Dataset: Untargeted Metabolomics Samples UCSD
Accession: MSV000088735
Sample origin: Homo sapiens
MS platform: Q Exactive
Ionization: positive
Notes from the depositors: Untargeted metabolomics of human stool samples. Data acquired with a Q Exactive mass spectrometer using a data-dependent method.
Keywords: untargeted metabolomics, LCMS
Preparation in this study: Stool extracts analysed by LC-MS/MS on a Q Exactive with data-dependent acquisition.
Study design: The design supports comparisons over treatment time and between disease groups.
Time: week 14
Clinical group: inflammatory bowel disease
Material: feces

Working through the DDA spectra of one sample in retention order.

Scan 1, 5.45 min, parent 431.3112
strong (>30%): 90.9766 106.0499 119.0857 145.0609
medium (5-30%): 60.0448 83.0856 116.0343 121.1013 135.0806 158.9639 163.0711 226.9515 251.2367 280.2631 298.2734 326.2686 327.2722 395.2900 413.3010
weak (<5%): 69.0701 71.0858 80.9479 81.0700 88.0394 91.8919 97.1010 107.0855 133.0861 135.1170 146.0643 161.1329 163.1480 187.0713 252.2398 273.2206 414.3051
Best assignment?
C22H43N2O6+; most likely C22H42N2O6 as [M+H]+. No structure assigned. Class: Carboxylic acids and derivatives.
Structure candidates for C22H42N2O6 [M+H]+, most likely first: N-3-hydroxy-13-methyl-hexadecanoyl glycyl-serine, CC(C)CCCCCCCCCCCC(O)CC(=O)NCC(=O)NC(CO)C(=O)O, p=0.30; CCCCCCCCCCCCCCC(O)CC(=O)NCC(=O)NC(CO)C(=O)O (in silico), p=0.03; CCCC(C)CCCCCCCCCC(O)CC(=O)NCC(=O)NC(CO)C(=O)O, p=0.03; not listed, p=0.64
Peak formulas, by exact mass: 60.0448 C2H6NO+; 69.0701 C5H9+; 81.0700 C6H9+; 83.0856 C6H11+; 88.0394 C3H6NO2+; 97.1010 C7H13+; 106.0499 C3H8NO3+; 116.0343 C4H6NO3+; 119.0857 C9H11+; 121.1013 C9H13+; 135.0806 C9H11O+; 135.1170 C10H15+; 145.0609 C5H9N2O3+; 163.0711 C5H11N2O4+; 187.0713 C7H11N2O4+; 251.2367 C17H31O+; 280.2631 C18H34NO+; 298.2734 C18H36NO2+; 326.2686 C19H36NO3+; 395.2900 C22H39N2O4+; 413.3010 C22H41N2O5+

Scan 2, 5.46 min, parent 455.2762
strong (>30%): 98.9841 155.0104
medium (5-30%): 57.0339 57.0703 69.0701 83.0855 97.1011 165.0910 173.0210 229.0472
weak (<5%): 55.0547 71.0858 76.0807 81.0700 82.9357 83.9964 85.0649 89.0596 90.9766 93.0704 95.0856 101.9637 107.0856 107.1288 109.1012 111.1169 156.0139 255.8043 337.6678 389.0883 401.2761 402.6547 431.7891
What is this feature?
The ion is C21H44O8P+. Class: Glycerophospholipids.
Peak formulas, by exact mass: 57.0339 C3H5O+; 57.0703 C4H9+; 69.0701 C5H9+; 71.0858 C5H11+; 83.0855 C6H11+; 95.0856 C7H11+; 97.1011 C7H13+; 98.9841 H4O4P+; 109.1012 C8H13+; 111.1169 C8H15+; 155.0104 C3H8O5P+; 165.0910 C10H13O2+; 173.0210 C3H10O6P+; 229.0472 C6H14O7P+

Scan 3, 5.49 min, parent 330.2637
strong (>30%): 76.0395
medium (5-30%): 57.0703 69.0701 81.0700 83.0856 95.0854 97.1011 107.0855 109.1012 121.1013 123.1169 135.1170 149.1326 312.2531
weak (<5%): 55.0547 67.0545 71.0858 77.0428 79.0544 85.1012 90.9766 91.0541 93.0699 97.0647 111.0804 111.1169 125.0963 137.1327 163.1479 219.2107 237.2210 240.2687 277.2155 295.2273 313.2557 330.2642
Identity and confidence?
[M+H]+, C18H35NO4, CCCCCCCCCCCCCC(O)CC(=O)NCC(=O)O, 3-hydroxyhexadecanoyl glycine [level 2] Branching and double-bond position are not determined by this spectrum.
Peak formulas, by exact mass: 55.0547 C4H7+; 57.0703 C4H9+; 67.0545 C5H7+; 69.0701 C5H9+; 71.0858 C5H11+; 76.0395 C2H6NO2+; 79.0544 C6H7+; 81.0700 C6H9+; 83.0856 C6H11+; 85.1012 C6H13+; 93.0699 C7H9+; 95.0854 C7H11+; 97.0647 C6H9O+; 97.1011 C7H13+; 107.0855 C8H11+; 109.1012 C8H13+; 111.0804 C7H11O+; 111.1169 C8H15+; 121.1013 C9H13+; 123.1169 C9H15+; 135.1170 C10H15+; 137.1327 C10H17+; 149.1326 C11H17+; 163.1479 C12H19+; 219.2107 C16H27+; 237.2210 C16H29O+; 312.2531 C18H34NO3+; 330.2642 precursor

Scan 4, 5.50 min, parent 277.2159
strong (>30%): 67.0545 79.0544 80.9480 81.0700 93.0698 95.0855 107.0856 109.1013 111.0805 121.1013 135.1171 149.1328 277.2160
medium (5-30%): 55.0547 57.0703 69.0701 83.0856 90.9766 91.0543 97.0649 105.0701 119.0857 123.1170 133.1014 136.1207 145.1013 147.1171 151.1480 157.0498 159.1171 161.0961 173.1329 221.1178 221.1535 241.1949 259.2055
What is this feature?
The ion is C18H29O2+.
Peak formulas, by exact mass: 55.0547 C4H7+; 57.0703 C4H9+; 67.0545 C5H7+; 69.0701 C5H9+; 79.0544 C6H7+; 81.0700 C6H9+; 83.0856 C6H11+; 91.0543 C7H7+; 93.0698 C7H9+; 95.0855 C7H11+; 97.0649 C6H9O+; 105.0701 C8H9+; 107.0856 C8H11+; 109.1013 C8H13+; 111.0805 C7H11O+; 119.0857 C9H11+; 121.1013 C9H13+; 123.1170 C9H15+; 133.1014 C10H13+; 135.1171 C10H15+; 145.1013 C11H13+; 147.1171 C11H15+; 149.1328 C11H17+; 151.1480 C11H19+; 159.1171 C12H15+; 161.0961 C11H13O+; 173.1329 C13H17+; 221.1535 C14H21O2+; 241.1949 C18H25+; 259.2055 C18H27O+; 277.2160 precursor

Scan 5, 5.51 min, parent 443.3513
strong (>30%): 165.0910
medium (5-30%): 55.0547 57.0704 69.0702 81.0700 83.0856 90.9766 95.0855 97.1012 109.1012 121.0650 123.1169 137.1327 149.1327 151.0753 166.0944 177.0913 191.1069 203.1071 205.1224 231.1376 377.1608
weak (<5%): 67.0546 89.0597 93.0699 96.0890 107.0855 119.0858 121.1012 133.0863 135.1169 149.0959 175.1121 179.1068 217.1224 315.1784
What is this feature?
The ion is C29H47O3+.
Structure candidates, most likely first: 13'-carboxy-alpha-tocopherol, Cc1c(C)c2c(c(C)c1O)CCC(C)(CCCC(C)CCCC(C)CCCC(C)C(=O)O)O2 as [M+H-H2O]+, p=0.17; CC(C)=CCCC(C)=CCCC(C)=CCCC(C)(O)CCc1c(C)c(O)c(C)c(C)c1O as [M+H]+, p=0.06; CC(C=O)=CCCC(C)CCCC(C)CCCC1(C)CCc2c(C)c(O)c(C)c(C)c2O1 as [M+H]+ (in silico), p=0.04; not listed, p=0.73
Peak formulas, by exact mass: 55.0547 C4H7+; 57.0704 C4H9+; 69.0702 C5H9+; 81.0700 C6H9+; 83.0856 C6H11+; 95.0855 C7H11+; 97.1012 C7H13+; 109.1012 C8H13+; 121.0650 C8H9O+; 123.1169 C9H15+; 137.1327 C10H17+; 149.0959 C10H13O+; 149.1327 C11H17+; 151.0753 C9H11O2+; 165.0910 C10H13O2+; 177.0913 C11H13O2+; 179.1068 C11H15O2+; 191.1069 C12H15O2+; 203.1071 C13H15O2+; 205.1224 C13H17O2+; 217.1224 C14H17O2+; 231.1376 C15H19O2+

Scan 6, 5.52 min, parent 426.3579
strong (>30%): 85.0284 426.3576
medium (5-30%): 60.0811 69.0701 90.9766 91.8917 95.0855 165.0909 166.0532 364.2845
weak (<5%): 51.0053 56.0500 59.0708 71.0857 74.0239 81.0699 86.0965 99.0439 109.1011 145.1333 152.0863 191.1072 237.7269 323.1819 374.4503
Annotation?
The ion is C25H48NO4+.
Peak formulas, by exact mass: 60.0811 C3H10N+; 69.0701 C5H9+; 71.0857 C5H11+; 74.0239 C2H4NO2+; 81.0699 C6H9+; 85.0284 C4H5O2+; 95.0855 C7H11+; 109.1011 C8H13+; 165.0909 C10H13O2+; 364.2845 C22H38NO3+; 426.3576 precursor

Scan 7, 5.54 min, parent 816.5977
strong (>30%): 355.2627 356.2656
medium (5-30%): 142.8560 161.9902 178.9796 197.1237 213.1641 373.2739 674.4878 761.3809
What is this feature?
No annotation.

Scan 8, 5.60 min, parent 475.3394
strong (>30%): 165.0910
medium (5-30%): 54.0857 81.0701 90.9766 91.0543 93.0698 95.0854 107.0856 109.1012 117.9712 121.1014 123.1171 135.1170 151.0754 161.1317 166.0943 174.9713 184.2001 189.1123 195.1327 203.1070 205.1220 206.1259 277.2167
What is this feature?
The ion is C29H47O5+.
Peak formulas, by exact mass: 81.0701 C6H9+; 91.0543 C7H7+; 93.0698 C7H9+; 95.0854 C7H11+; 107.0856 C8H11+; 109.1012 C8H13+; 121.1014 C9H13+; 123.1171 C9H15+; 135.1170 C10H15+; 151.0754 C9H11O2+; 161.1317 C12H17+; 165.0910 C10H13O2+; 189.1123 C9H17O4+; 203.1070 C13H15O2+; 205.1220 C13H17O2+; 277.2167 C18H29O2+

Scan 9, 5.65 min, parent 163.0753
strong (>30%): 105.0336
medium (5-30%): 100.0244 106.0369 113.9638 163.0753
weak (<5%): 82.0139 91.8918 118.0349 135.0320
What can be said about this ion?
The ion is C10H11O2+. Possibly formed in the source.
Peak formulas, by exact mass: 105.0336 C7H5O+; 163.0753 precursor

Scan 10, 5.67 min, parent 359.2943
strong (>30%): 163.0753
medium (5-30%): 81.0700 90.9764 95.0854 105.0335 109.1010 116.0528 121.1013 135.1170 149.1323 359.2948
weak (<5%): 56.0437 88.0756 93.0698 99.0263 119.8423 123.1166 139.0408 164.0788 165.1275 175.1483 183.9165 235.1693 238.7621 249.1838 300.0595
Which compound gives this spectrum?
The ion is C24H39O2+.
Structure candidates for C24H38O2 [M+H]+, most likely first: 1-Phenyloctadecane-1,3-dione, CCCCCCCCCCCCCCCC(=O)CC(=O)c1ccccc1, p=0.45; [(E)-heptadec-1-enyl] benzoate, CCCCCCCCCCCCCCCC=COC(=O)c1ccccc1, p=0.04; not listed, p=0.51
Peak formulas, by exact mass: 81.0700 C6H9+; 95.0854 C7H11+; 105.0335 C7H5O+; 109.1010 C8H13+; 121.1013 C9H13+; 123.1166 C9H15+; 135.1170 C10H15+; 149.1323 C11H17+; 163.0753 C10H11O2+; 235.1693 C15H23O2+; 359.2948 precursor

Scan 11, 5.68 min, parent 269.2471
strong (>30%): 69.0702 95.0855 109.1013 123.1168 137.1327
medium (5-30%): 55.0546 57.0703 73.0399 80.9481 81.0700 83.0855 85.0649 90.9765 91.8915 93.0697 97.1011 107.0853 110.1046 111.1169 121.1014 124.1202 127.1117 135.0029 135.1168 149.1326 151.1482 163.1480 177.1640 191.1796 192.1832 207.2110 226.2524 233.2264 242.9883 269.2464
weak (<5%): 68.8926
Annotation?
C17H33O2+; most likely C17H32O2 as [M+H]+. No structure assigned.
Structure candidates for C17H32O2 [M+H]+, most likely first: CC(O)CC1C(C)(O)CCC2C(C)(C)CCCC21C, p=0.16; not listed, p=0.84
Peak formulas, by exact mass: 55.0546 C4H7+; 57.0703 C4H9+; 69.0702 C5H9+; 81.0700 C6H9+; 83.0855 C6H11+; 85.0649 C5H9O+; 93.0697 C7H9+; 95.0855 C7H11+; 97.1011 C7H13+; 107.0853 C8H11+; 109.1013 C8H13+; 111.1169 C8H15+; 121.1014 C9H13+; 123.1168 C9H15+; 127.1117 C8H15O+; 135.1168 C10H15+; 137.1327 C10H17+; 151.1482 C11H19+; 191.1796 C14H23+; 207.2110 C15H27+; 233.2264 C17H29+; 269.2464 precursor

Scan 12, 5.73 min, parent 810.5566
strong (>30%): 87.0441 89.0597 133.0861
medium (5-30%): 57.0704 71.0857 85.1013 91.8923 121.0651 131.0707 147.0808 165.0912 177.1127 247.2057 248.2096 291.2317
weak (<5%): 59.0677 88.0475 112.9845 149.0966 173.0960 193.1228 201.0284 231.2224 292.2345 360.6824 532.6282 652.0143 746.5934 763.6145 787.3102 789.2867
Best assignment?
C41H80NO14+; most likely C41H76O14 as [M+NH4]+. No structure assigned.
Structure candidates for C41H76O14 [M+NH4]+, most likely first: CCCCCCCCCc1ccc(OCCOCCOCCOCCOCCOCCOCCOCCOCCOCCOCCOCCOCCO)cc1, p=0.44; CCCCCC(C)(CC)c1ccc(OCCOCCOCCOCCOCCOCCOCCOCCOCCOCCOCCOCCOCCO)cc1, p=0.04; CCCCCCC(C)(C)c1ccc(OCCOCCOCCOCCOCCOCCOCCOCCOCCOCCOCCOCCOCCO)cc1, p=0.04; CCC(C)CCC(CC)c1ccc(OCCOCCOCCOCCOCCOCCOCCOCCOCCOCCOCCOCCOCCO)cc1, p=0.03; not listed, p=0.45
Peak formulas, by exact mass: 57.0704 C4H9+; 71.0857 C5H11+; 85.1013 C6H13+; 87.0441 C4H7O2+; 89.0597 C4H9O2+; 121.0651 C8H9O+; 131.0707 C6H11O3+; 133.0861 C6H13O3+; 147.0808 C10H11O+; 149.0966 C10H13O+; 165.0912 C10H13O2+; 173.0960 C12H13O+; 177.1127 C8H17O4+; 247.2057 C17H27O+; 291.2317 C19H31O2+

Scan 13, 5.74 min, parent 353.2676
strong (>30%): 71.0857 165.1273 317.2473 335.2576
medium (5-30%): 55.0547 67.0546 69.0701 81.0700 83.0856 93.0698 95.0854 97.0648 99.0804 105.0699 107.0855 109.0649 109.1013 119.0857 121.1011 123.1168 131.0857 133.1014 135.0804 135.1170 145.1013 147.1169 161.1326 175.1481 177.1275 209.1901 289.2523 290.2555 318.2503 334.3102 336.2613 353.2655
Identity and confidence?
C21H37O4+; most likely C21H36O4 as [M+H]+. No structure assigned.
Peak formulas, by exact mass: 55.0547 C4H7+; 67.0546 C5H7+; 69.0701 C5H9+; 71.0857 C5H11+; 81.0700 C6H9+; 83.0856 C6H11+; 93.0698 C7H9+; 95.0854 C7H11+; 97.0648 C6H9O+; 99.0804 C6H11O+; 105.0699 C8H9+; 107.0855 C8H11+; 109.0649 C7H9O+; 109.1013 C8H13+; 119.0857 C9H11+; 121.1011 C9H13+; 123.1168 C9H15+; 131.0857 C10H11+; 133.1014 C10H13+; 135.0804 C9H11O+; 135.1170 C10H15+; 145.1013 C11H13+; 147.1169 C11H15+; 161.1326 C12H17+; 165.1273 C11H17O+; 175.1481 C13H19+; 177.1275 C12H17O+; 209.1901 C14H25O+; 289.2523 C20H33O+; 317.2473 C21H33O2+; 335.2576 C21H35O3+; 353.2655 precursor

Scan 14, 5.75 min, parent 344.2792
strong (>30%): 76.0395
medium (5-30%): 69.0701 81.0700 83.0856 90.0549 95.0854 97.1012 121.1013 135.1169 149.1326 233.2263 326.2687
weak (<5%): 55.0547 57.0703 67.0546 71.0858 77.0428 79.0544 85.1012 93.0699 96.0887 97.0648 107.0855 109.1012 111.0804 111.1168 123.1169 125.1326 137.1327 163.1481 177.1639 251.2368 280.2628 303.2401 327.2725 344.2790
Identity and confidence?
The ion is C19H38NO4+. Class: Carboxylic acids and derivatives.
Peak formulas, by exact mass: 57.0703 C4H9+; 69.0701 C5H9+; 76.0395 C2H6NO2+; 81.0700 C6H9+; 83.0856 C6H11+; 90.0549 C3H8NO2+; 95.0854 C7H11+; 97.1012 C7H13+; 107.0855 C8H11+; 109.1012 C8H13+; 111.1168 C8H15+; 121.1013 C9H13+; 135.1169 C10H15+; 149.1326 C11H17+; 233.2263 C17H29+; 326.2687 C19H36NO3+; 344.2790 precursor

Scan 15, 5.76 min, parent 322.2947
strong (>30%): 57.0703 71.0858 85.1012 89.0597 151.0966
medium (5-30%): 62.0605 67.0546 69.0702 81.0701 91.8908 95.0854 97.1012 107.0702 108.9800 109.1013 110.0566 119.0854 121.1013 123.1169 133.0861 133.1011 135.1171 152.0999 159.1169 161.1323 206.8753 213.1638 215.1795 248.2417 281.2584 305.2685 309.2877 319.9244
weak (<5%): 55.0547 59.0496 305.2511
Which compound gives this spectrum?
The ion is C17H40NO4+.
Peak formulas, by exact mass: 55.0547 C4H7+; 57.0703 C4H9+; 59.0496 C3H7O+; 67.0546 C5H7+; 69.0702 C5H9+; 71.0858 C5H11+; 81.0701 C6H9+; 85.1012 C6H13+; 95.0854 C7H11+; 97.1012 C7H13+; 107.0702 C4H11O3+; 109.1013 C8H13+; 119.0854 C9H11+; 121.1013 C9H13+; 123.1169 C9H15+; 133.1011 C10H13+; 135.1171 C10H15+; 151.0966 C6H15O4+; 161.1323 C12H17+; 305.2685 C17H37O4+

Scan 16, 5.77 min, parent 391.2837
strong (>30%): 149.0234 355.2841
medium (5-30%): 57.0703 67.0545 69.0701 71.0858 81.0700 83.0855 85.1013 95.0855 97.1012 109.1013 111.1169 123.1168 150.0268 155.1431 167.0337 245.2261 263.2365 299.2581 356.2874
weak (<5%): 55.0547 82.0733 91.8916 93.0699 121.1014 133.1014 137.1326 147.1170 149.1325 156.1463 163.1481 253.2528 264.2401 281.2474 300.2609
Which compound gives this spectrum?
C24H39O4+; most likely C24H38O4 as [M+H]+. No structure assigned.
Structure candidates for C24H38O4 [M+H]+, most likely first: Diisooctyl phthalate, CC(C)CCCCCOC(=O)c1ccccc1C(=O)OCCCCCC(C)C, p=0.06; Dioctyl Phthalate, CCCCCCCCOC(=O)c1ccccc1C(=O)OCCCCCCCC, p=0.06; Bis(2-ethylhexyl) terephthalate, CCCCC(CC)COC(=O)c1ccc(C(=O)OCC(CC)CCCC)cc1, p=0.05; not listed, p=0.83
Peak formulas, by exact mass: 55.0547 C4H7+; 57.0703 C4H9+; 67.0545 C5H7+; 69.0701 C5H9+; 71.0858 C5H11+; 81.0700 C6H9+; 83.0855 C6H11+; 85.1013 C6H13+; 95.0855 C7H11+; 97.1012 C7H13+; 109.1013 C8H13+; 111.1169 C8H15+; 123.1168 C9H15+; 133.1014 C10H13+; 137.1326 C10H17+; 147.1170 C11H15+; 149.0234 C8H5O3+; 155.1431 C10H19O+; 163.1481 C12H19+; 167.0337 C8H7O4+; 245.2261 C18H29+; 263.2365 C18H31O+; 281.2474 C18H33O2+; 299.2581 C18H35O3+

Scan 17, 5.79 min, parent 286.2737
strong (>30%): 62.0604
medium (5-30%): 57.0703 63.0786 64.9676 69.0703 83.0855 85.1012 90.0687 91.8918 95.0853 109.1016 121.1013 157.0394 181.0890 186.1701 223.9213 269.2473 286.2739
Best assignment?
Level 3: NAE 15:0 | C17H35NO2 | [M+H]+.
Peak formulas, by exact mass: 57.0703 C4H9+; 62.0604 C2H8NO+; 69.0703 C5H9+; 83.0855 C6H11+; 85.1012 C6H13+; 95.0853 C7H11+; 109.1016 C8H13+; 121.1013 C9H13+; 269.2473 C17H33O2+; 286.2739 precursor

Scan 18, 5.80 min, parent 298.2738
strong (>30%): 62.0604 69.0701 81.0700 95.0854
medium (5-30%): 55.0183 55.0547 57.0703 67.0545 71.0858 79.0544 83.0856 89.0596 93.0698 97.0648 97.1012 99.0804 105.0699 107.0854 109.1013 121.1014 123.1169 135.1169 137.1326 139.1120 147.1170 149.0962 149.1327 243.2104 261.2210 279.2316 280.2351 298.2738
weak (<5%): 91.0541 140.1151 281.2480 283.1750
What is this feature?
Fragments are those of a N-acylethanolamine. Mass fits NAE 16:1, C18H35NO2, as [M+H]+.
Peak formulas, by exact mass: 55.0183 C3H3O+; 55.0547 C4H7+; 57.0703 C4H9+; 62.0604 C2H8NO+; 67.0545 C5H7+; 69.0701 C5H9+; 71.0858 C5H11+; 79.0544 C6H7+; 81.0700 C6H9+; 83.0856 C6H11+; 91.0541 C7H7+; 93.0698 C7H9+; 95.0854 C7H11+; 97.0648 C6H9O+; 97.1012 C7H13+; 99.0804 C6H11O+; 105.0699 C8H9+; 107.0854 C8H11+; 109.1013 C8H13+; 121.1014 C9H13+; 123.1169 C9H15+; 135.1169 C10H15+; 137.1326 C10H17+; 139.1120 C9H15O+; 147.1170 C11H15+; 149.0962 C10H13O+; 149.1327 C11H17+; 281.2480 C18H33O2+; 298.2738 precursor
